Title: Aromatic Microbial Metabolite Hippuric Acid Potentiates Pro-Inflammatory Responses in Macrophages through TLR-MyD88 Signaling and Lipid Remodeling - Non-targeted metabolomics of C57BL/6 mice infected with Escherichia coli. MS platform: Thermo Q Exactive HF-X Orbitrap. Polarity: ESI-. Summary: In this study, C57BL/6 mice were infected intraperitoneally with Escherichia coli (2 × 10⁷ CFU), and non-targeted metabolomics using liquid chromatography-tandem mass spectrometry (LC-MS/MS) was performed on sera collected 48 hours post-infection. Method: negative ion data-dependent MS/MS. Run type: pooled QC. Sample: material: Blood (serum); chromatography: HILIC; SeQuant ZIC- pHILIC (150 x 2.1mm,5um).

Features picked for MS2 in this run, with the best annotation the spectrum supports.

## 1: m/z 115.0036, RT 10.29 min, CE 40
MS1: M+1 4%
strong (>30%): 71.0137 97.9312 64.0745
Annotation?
Ion C4H3O4-, likely [M-H]- of C4H4O4; structure open. Estimated probability 0.91.
Chance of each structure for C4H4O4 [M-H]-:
- 0.48 Fumaric acid, O=C(O)C=CC(=O)O
- 0.04 2-methyl-3-oxooxirane-2-carboxylic acid, CC1(C(=O)O)OC1=O
- 0.03 3,4-dioxobutanoic acid, O=CC(=O)CC(=O)O
- 0.45 none of these

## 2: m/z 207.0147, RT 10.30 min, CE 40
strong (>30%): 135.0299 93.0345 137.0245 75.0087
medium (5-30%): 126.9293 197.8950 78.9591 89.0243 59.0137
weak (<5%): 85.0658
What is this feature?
Ion C6H7O8-, likely [M-H]- of C6H8O8; structure open. Estimated probability 0.98.
Chance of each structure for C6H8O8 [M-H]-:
- 0.26 3,4-dihydroxy-2-oxalooxybutanoic acid, O=C(O)C(=O)OC(C(=O)O)C(O)CO
- 0.74 none of these

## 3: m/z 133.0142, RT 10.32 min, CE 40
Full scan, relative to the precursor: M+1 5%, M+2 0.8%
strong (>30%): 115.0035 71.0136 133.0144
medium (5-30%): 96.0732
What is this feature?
Ion C4H5O5-, likely [M-H]- of C4H6O5; structure open. Estimated probability 0.96.
Chance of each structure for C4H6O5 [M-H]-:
- 0.43 Malic acid, O=C(O)CC(O)C(=O)O
- 0.21 2,4,4-trihydroxybut-3-enoic acid, O=C(O)C(O)C=C(O)O
- 0.07 2,3-dihydroxy-4-oxobutanoic acid, O=CC(O)C(O)C(=O)O
- 0.29 none of these
